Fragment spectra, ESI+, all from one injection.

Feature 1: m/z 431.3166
[413.309 100 (C27H41O3+ loss of H2O) | 431.316 97 (C27H43O4+ precursor) | 133.065 36 (C9H9O+) | 136.063 34 | 414.308 25 | 415.308 17 | 145.102 16 (C11H13+) | 429.265 13 | 429.303 12 | 159.119 11 | 395.289 11 | 199.153 11 | 415.278 10 | 81.068 10 (C6H9+)]
Annotation: Ion formula C27H43O4+; adduct and structure open. It comes off at 6.1 min.

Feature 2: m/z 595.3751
[541.341 100 (C35H45N2O3+ loss of 3 H2O) | 188.073 81 (C11H10NO2+) | 559.354 75 (C35H47N2O4+ loss of 2 H2O) | 337.255 73 (C24H33O+) | 595.376 62 (C35H51N2O6+ precursor) | 205.099 59 (C11H13N2O2+) | 577.361 54 | 319.244 35 (C24H31+) | 542.342 28 | 560.355 27 | 159.095 25 | 578.369 19 | 209.134 18 (C16H17+) | 180.106 17]
Annotation: C35H50N2O6, [M+H]+: Trp-CA or an isomer (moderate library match). CC(CCC(=O)NC(Cc1c[nH]c2ccccc12)C(=O)O)C1CCC2C3C(O)CC4CC(O)CCC4(C)C3CC(O)C12C The spectrum does not separate it from Trp-bMCA (CC(CCC(=O)NC(Cc1c[nH]c2ccccc12)C(=O)O)C1CCC2C3C(O)C(O)C4CC(O)CCC4(C)C3CCC12C). It comes off at 6.2 min.

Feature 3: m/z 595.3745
[541.342 100 (C35H45N2O3+ loss of 3 H2O) | 559.355 63 (C35H47N2O4+ loss of 2 H2O) | 595.375 63 (C35H51N2O6+ precursor) | 577.367 57 | 337.254 52 (C24H33O+) | 188.071 51 (C11H10NO2+) | 205.099 42 (C11H13N2O2+) | 542.349 31 | 560.361 21 | 578.367 20 | 319.244 18 (C24H31+) | 338.256 16 | 159.093 15 (C10H11N2+) | 227.145 13 (C16H19O+)]
Annotation: Level 3: C35H50N2O6 | [M+H]+ | Trp-CA or isomer | C(CC(C)C1CCC2C3C(O)CC4CC(O)CCC4(C)C3CC(O)C12C)C(=O)NC(Cc1c[nH]c2ccccc12)C(=O)O. It comes off at 6.2 min.

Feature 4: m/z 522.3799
[486.361 100 (C30H48NO4+ loss of 2 H2O) | 468.347 95 (C30H46NO3+ loss of 3 H2O) | 504.367 67 (C30H50NO5+ loss of H2O) | 337.253 64 | 371.263 51 | 132.103 50 (C6H14NO2+) | 353.249 47 | 522.380 47 (C30H52NO6+ precursor) | 197.082 32 (C10H13O4+) | 469.354 26 (C27H49O6+ loss of C3H3N) | 253.197 23 (C19H25+) | 389.266 23 (C24H37O4+) | 487.365 20 | 372.256 17]
Annotation: Ion formula C30H52NO6+; adduct and structure open. Class: Steroids and steroid derivatives. It comes off at 6.2 min.
Structure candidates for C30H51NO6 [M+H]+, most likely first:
- 0.19 COC(=O)C(NC(=O)CCC(C)C1CCC2C3C(O)CC4CC(O)CCC4(C)C3CC(O)C12C)C(C)C
- 0.18 CC(CCC(=O)NCCCCCC(=O)O)C1CCC2C3C(O)CC4CC(O)CCC4(C)C3CC(O)C12C
- 0.04 CCC(C)C(NC(=O)CCC(C)C1CCC2C3CC(O)C4CC(O)CCC4(C)C3CC(O)C12C)C(=O)O
- 0.04 CC(CCC(=O)NCC(=O)OC(C)(C)C)C1CCC2C3C(O)CC4CC(O)CCC4(C)C3CC(O)C12C
- 0.03 CC(C)CC(NC(=O)CCC(C)C1CCC2C3C(O)C(O)C4CC(O)CCC4(C)C3CCC12C)C(=O)O (in silico)
- 0.52 other

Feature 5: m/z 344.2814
[344.281 100 (C19H38NO4+ precursor) | 85.027 30 (C4H5O2+) | 285.207 8 (C16H29O4+ loss of C3H9N) | 144.103 3 (C7H14NO2+) | 342.300 2 | 342.346 2 | 328.321 2 | 128.148 1 | 183.175 1 (C12H23O+) | 329.125 1 | 86.030 1 | 219.220 1 | 250.133 1 | 258.156 1]
Annotation: Ion formula C19H38NO4+; adduct and structure open. Class: Fatty Acyls. It comes off at 6.3 min.

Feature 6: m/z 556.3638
[502.334 100 (C33H44NO3+ loss of 3 H2O) | 520.341 73 (C33H46NO4+ loss of 2 H2O) | 166.087 67 (C9H12NO2+) | 337.253 63 (C24H33O+) | 538.354 48 | 503.335 41 | 556.365 35 | 521.343 33 | 319.245 31 (C24H31+) | 120.081 30 (C8H10N+) | 248.127 15 (C14H18NO3+) | 539.358 13 | 171.118 13 (C13H15+) | 209.133 13 (C16H17+)]
Annotation: Tentative: Phe-CA (C33H49NO6, [M+H]+), CC12CCC(O)CC1CC(O)C1C2CC(O)C2(C)C(C(C)CCC(=O)NC(Cc3ccccc3)C(=O)O)CCC12, or a close isomer. The spectrum does not separate it from Phe-gMCA (CC(CCC(=O)NC(Cc1ccccc1)C(=O)O)C1CCC2C3C(O)C(O)C4CC(O)CCC4(C)C3CCC12C). It comes off at 6.3 min.

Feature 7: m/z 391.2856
[373.275 100 (C24H37O3+ loss of H2O) | 355.266 70 (C24H35O2+ loss of 2 H2O) | 309.260 40 (C23H33+ loss of CH6O4) | 391.285 29 (C24H39O4+ precursor) | 337.258 20 (C24H33O+ loss of 3 H2O) | 374.281 20 | 145.102 16 (C11H13+) | 356.265 9 | 215.180 9 (C16H23+) | 310.264 8 | 149.133 7 (C11H17+) | 159.120 6 | 199.150 5 (C15H19+) | 245.161 5]
Annotation: C24H38O4, [M+H]+: 12-Ketolithocholic acid or an isomer (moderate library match). CC(CCC(=O)O)C1CCC2C3CCC4CC(O)CCC4(C)C3CC(=O)C12C. (Lipids and lipid-like molecules / Steroids and steroid derivatives). It comes off at 6.3 min.

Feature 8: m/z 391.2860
[373.275 100 (C24H37O3+ loss of H2O) | 355.265 60 (C24H35O2+ loss of 2 H2O) | 309.259 50 (C23H33+ loss of CH6O4) | 391.287 37 (C24H39O4+ precursor) | 337.255 18 (C24H33O+ loss of 3 H2O) | 374.278 16 | 145.102 12 (C11H13+) | 356.271 10 | 310.264 9 | 215.181 8 (C16H23+) | 213.166 5 (C16H21+) | 199.150 5 (C15H19+) | 149.133 4 (C11H17+) | 319.244 4 (C24H31+ loss of H8O4)]
Annotation: Neutral formula C24H38O4 ([M+H]+); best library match 12-Ketolithocholic acid, SMILES CC(CCC(=O)O)C1CCC2C3CCC4CC(O)CCC4(C)C3CC(=O)C12C. Stereochemistry is not determined. Compound class: Steroids and steroid derivatives. It comes off at 6.4 min.

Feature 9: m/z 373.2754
[355.264 100 (C24H35O2+ loss of H2O) | 373.275 45 (C24H37O3+ precursor) | 371.303 26 | 356.270 25 | 85.028 9 (C4H5O2+) | 161.132 8 (C12H17+) | 159.117 8 (C12H15+) | 247.172 8 (C16H23O2+) | 353.246 7 | 199.149 6 (C15H19+) | 147.116 6 (C11H15+) | 337.262 6 | 131.086 6 (C10H11+) | 173.131 6]
Annotation: Ion formula C24H37O3+; adduct and structure open. Class: Steroids and steroid derivatives. It comes off at 6.6 min.

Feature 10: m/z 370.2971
[370.297 100 (C21H40NO4+ precursor) | 85.028 32 (C4H5O2+) | 355.266 31 | 368.283 10 | 311.226 6 (C18H31O4+ loss of C3H9N) | 356.266 4 | 144.103 4 (C7H14NO2+) | 147.122 2 | 191.179 2 (C14H23+) | 245.151 2 | 95.086 2 (C7H11+) | 149.136 2 | 159.120 2 | 353.246 2]
Annotation: CAR 14:1, C21H39NO4, [M+H]+; acylcarnitine by its class-specific fragments. The chain is known only by its carbons and double bonds. It comes off at 6.6 min.

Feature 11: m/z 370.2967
[370.297 100 (C21H40NO4+ precursor) | 85.028 41 (C4H5O2+) | 355.266 18 | 368.277 5 | 311.221 4 (C18H31O4+ loss of C3H9N) | 144.107 3 | 95.084 3 | 213.167 2 | 157.103 2 (C12H13+) | 135.116 2 (C10H15+) | 191.178 2 | 119.086 2 (C9H11+) | 133.101 2 (C10H13+) | 159.117 2 (C12H15+)]
Annotation: Ion formula C21H40NO4+; adduct and structure open. It comes off at 6.6 min.

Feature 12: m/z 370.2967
[370.296 100 (C21H40NO4+ precursor) | 85.028 37 (C4H5O2+) | 355.265 15 | 368.281 8 | 311.224 5 (C18H31O4+ loss of C3H9N) | 268.275 2 | 209.191 2 (C14H25O+) | 144.106 2 | 83.084 2 (C6H11+) | 121.103 1 (C9H13+) | 356.267 1 | 119.085 1 | 133.103 1 | 225.165 1]
Annotation: Ion formula C21H40NO4+; adduct and structure open. It comes off at 6.6 min.

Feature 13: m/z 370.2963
[370.296 100 (C21H40NO4+ precursor) | 85.027 29 (C4H5O2+) | 355.264 26 | 368.281 6 | 311.225 6 (C18H31O4+ loss of C3H9N) | 268.262 6 (C17H34NO+) | 145.102 4 (C11H13+) | 353.245 3 | 121.102 3 (C9H13+) | 144.103 2 (C7H14NO2+) | 107.085 2 (C8H11+) | 241.198 2 (C18H25+) | 227.185 1 | 169.102 1 (C13H13+)]
Annotation: Fragments are those of a acylcarnitine. Mass fits CAR 14:1, C21H39NO4, as [M+H]+. It comes off at 6.6 min.

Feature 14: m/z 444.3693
[444.370 100 (C25H50NO5+ precursor) | 85.028 20 (C4H5O2+) | 442.354 8 | 367.290 6 (C22H39O4+ loss of C3H11NO) | 144.102 2 (C7H14NO2+) | 442.264 2 | 303.233 2 | 424.256 2 | 297.211 2 | 265.259 2 | 429.305 2 | 86.032 2 | 95.088 2 | 247.247 1]
Annotation: CAR 18:0;O, C25H49NO5, [M+H]+; acylcarnitine by its class-specific fragments. It comes off at 6.6 min.

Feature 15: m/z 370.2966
[370.297 100 (C21H40NO4+ precursor) | 85.028 19 (C4H5O2+) | 311.225 3 (C18H31O4+ loss of C3H9N) | 355.266 2 | 144.101 2 (C7H14NO2+) | 368.281 2 | 191.181 1 (C14H23+) | 209.190 1 (C14H25O+) | 135.118 1 (C10H15+) | 312.226 1 | 121.101 1 | 337.250 1 | 109.103 1 | 86.031 1]
Annotation: Fragments are those of a acylcarnitine. Mass fits CAR 14:1, C21H39NO4, as [M+H]+. The chain is known only by its carbons and double bonds. It comes off at 6.6 min.

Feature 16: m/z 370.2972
[370.297 100 (C21H40NO4+ precursor) | 85.028 15 (C4H5O2+) | 311.224 5 (C18H31O4+ loss of C3H9N) | 355.266 2 | 144.104 1 (C7H14NO2+) | 191.183 1 | 209.191 1 (C14H25O+) | 121.103 1 (C9H13+) | 86.032 1 | 368.279 1 | 95.086 1 | 312.227 1 | 135.115 1]
Annotation: acylcarnitine; CAR 14:1; C21H39NO4; [M+H]+. The chain is known only by its carbons and double bonds. It comes off at 6.7 min.

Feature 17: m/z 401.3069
[401.307 100 (C26H41O3+ precursor) | 383.293 96 (C26H39O2+ loss of H2O) | 355.263 38 (C24H35O2+ loss of C2H6O) | 159.117 32 (C12H15+) | 319.249 26 | 223.148 26 | 337.254 24 (C24H33O+ loss of C2H8O2) | 177.127 22 (C12H17O+) | 161.133 22 (C12H17+) | 201.167 20 | 173.133 20 (C13H17+) | 213.163 18 (C16H21+) | 199.149 18 (C15H19+) | 384.303 15]
Annotation: Ion formula C26H41O3+; adduct and structure open. Class: Steroids and steroid derivatives. It comes off at 6.7 min.

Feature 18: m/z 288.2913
[288.290 100 (C17H38NO2+ precursor) | 270.279 67 (C17H36NO+ loss of H2O) | 268.264 36 | 269.271 17 | 252.267 11 (C17H34N+ loss of 2 H2O) | 271.288 11 | 226.256 6 (C15H32N+ loss of C2H6O2) | 238.250 6 | 79.053 6 (C6H7+) | 81.070 5 (C6H9+) | 202.095 5 | 250.251 5 | 95.084 5 (C7H11+) | 97.100 4 (C7H13+)]
Annotation: Tentative composition C17H38NO2+. It comes off at 6.7 min.

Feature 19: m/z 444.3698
[444.370 100 (C25H50NO5+ precursor) | 85.028 15 (C4H5O2+) | 367.286 6 (C22H39O4+ loss of C3H11NO) | 442.353 3 | 144.103 2 (C7H14NO2+) | 368.288 2 | 357.279 2 | 311.229 1 | 123.119 1 (C9H15+) | 191.180 1 (C14H23+) | 215.177 1 | 170.168 1 | 149.097 1 (C10H13O+) | 412.227 1]
Annotation: CAR 18:0;O, C25H49NO5, [M+H]+; acylcarnitine by its class-specific fragments. Only the carbons, unsaturation and extra oxygens of the chain are known. It comes off at 6.8 min.

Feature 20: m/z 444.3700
[444.371 100 (C25H50NO5+ precursor) | 85.028 14 (C4H5O2+) | 442.356 4 | 367.288 4 (C22H39O4+ loss of C3H11NO) | 157.052 3 (C7H9O4+) | 144.102 2 (C7H14NO2+) | 247.244 2 | 300.261 2 | 368.282 2 | 86.031 1 | 109.101 1 (C8H13+) | 358.278 1 | 442.313 1 | 301.266 1]
Annotation: [M+H]+ of CAR 18:0;O, C25H49NO5 (rule-based lipid annotation). Only the carbons, unsaturation and extra oxygens of the chain are known. It comes off at 6.8 min.

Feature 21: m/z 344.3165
[308.298 100 (C20H38NO+ loss of 2 H2O) | 278.282 27 (C19H36N+ loss of CH6O3) | 326.305 24 (C20H40NO2+ loss of H2O) | 342.304 23 | 309.300 19 | 344.317 10 (C20H42NO3+ precursor) | 282.288 9 | 306.283 9 | 290.282 8 (C20H36N+ loss of 3 H2O) | 95.087 8 (C7H11+) | 165.124 8 | 327.309 7 | 307.275 7 | 225.218 6]
Annotation: Ion C20H42NO3+, likely [M+H]+ of C20H41NO3; structure open. It comes off at 6.9 min.

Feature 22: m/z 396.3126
[396.312 100 (C23H42NO4+ precursor) | 357.280 22 | 85.027 16 (C4H5O2+) | 358.283 11 | 394.295 7 | 217.197 4 (C16H25+) | 339.269 3 | 195.142 2 | 144.103 2 (C7H14NO2+) | 175.153 2 | 81.069 2 (C6H9+) | 135.120 2 | 147.116 2 (C11H15+) | 95.084 2]
Annotation: [M+H]+ of CAR 16:2, C23H41NO4 (rule-based lipid annotation). It comes off at 6.9 min.

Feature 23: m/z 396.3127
[396.313 100 (C23H42NO4+ precursor) | 85.028 14 (C4H5O2+) | 357.281 6 | 394.294 2 | 133.061 1 | 358.284 1 | 217.197 1 (C16H25+) | 144.103 1 (C7H14NO2+) | 121.102 1 (C9H13+) | 109.102 1 (C8H13+) | 161.135 1 (C12H17+) | 337.234 1 | 339.266 1 | 133.103 1]
Annotation: Lipid: CAR 16:2 (C23H41NO4, [M+H]+). It comes off at 6.9 min.

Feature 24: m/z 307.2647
[307.266 100 (C20H35O2+ precursor) | 123.117 30 (C9H15+) | 109.098 22 | 261.223 22 (C18H29O+ loss of C2H6O) | 95.085 21 (C7H11+) | 81.069 21 (C6H9+) | 135.119 11 | 223.168 11 (C14H23O2+ loss of C6H12) | 205.163 10 | 177.127 10 (C12H17O+) | 184.087 9 | 149.132 9 (C11H17+) | 262.227 9 | 177.161 9]
Annotation: Ion formula C20H35O2+; adduct and structure open. It comes off at 6.9 min.

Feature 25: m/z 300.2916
[282.281 100 (C18H36NO+ loss of H2O) | 283.286 26 | 298.273 23 | 285.246 19 | 211.211 11 | 264.272 9 (C18H34N+ loss of 2 H2O) | 252.267 9 (C17H34N+ loss of CH4O2) | 81.070 8 (C6H9+) | 246.158 7 | 133.100 7 (C10H13+) | 300.295 6 | 284.292 5 | 95.085 5 (C7H11+) | 183.155 5]
Annotation: Ion C18H38NO2+, likely [M+H]+ of C18H37NO2; structure open. It comes off at 6.9 min.

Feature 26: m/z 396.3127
[396.313 100 | 85.028 13 (C4H5O2+) | 357.283 4 | 133.062 2 | 337.238 2 (C20H33O4+ loss of C3H9N) | 144.103 1 (C7H14NO2+) | 358.282 1 | 394.305 1 | 147.118 1 (C11H15+) | 95.084 1 (C7H11+) | 97.102 1 (C7H13+) | 235.210 1 | 133.102 1 (C10H13+) | 217.198 1 (C16H25+)]
Annotation: Level 3: CAR 16:2 | C23H41NO4 | [M+H]+. Double-bond position and branching are not determined. It comes off at 6.9 min.

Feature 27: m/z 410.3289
[357.282 100 (C24H37O2+ loss of 2 H2O + NH3) | 358.288 19 | 408.308 14 | 410.332 14 (C24H44NO4+ precursor) | 329.245 11 (C22H33O2+ loss of C2H11NO2) | 375.295 11 | 129.102 8 | 355.267 6 | 130.086 6 | 161.135 6 | 133.101 6 (C10H13+) | 163.149 6 (C12H19+) | 95.086 5 (C7H11+) | 339.271 5 (C24H35O+ loss of H9NO3)]
Annotation: Ion formula C24H44NO4+; adduct and structure open. Class: Steroids and steroid derivatives. It comes off at 7.0 min.

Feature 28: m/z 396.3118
[396.312 100 (C23H42NO4+ precursor) | 85.028 17 (C4H5O2+) | 357.282 6 | 133.061 4 | 358.286 2 | 394.295 2 | 144.101 2 (C7H14NO2+) | 86.032 1 | 95.086 1 (C7H11+) | 337.238 1 (C20H33O4+ loss of C3H9N) | 235.207 1 (C16H27O+) | 157.049 1 | 97.101 1 | 83.088 1]
Annotation: Level 3: CAR 16:2 | C23H41NO4 | [M+H]+. It comes off at 7.0 min.

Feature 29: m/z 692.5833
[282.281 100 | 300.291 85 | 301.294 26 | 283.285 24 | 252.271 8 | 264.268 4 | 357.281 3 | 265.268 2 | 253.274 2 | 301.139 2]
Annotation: No confident match or formula. It comes off at 7.0 min.

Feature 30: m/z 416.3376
[416.338 100 (C23H46NO5+ precursor) | 383.296 20 | 401.305 19 | 119.085 16 (C9H11+) | 85.028 10 (C4H5O2+) | 397.306 9 | 145.049 6 (C6H9O4+) | 300.294 6 | 159.117 4 (C12H15+) | 199.150 4 (C15H19+) | 319.243 4 | 144.104 4 (C7H14NO2+) | 147.117 4 (C11H15+) | 145.102 3 (C11H13+)]
Annotation: acylcarnitine; CAR 16:0;O; C23H45NO5; [M+H]+. It comes off at 7.1 min.

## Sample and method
Organism or sample type: Mus musculus
Mass spectrometer: maXis
Preparation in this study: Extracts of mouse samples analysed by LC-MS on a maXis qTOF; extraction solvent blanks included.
Model: MUP-uPA
Data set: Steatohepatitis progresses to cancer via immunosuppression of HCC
Tags: HCC, NAFLD, NASH
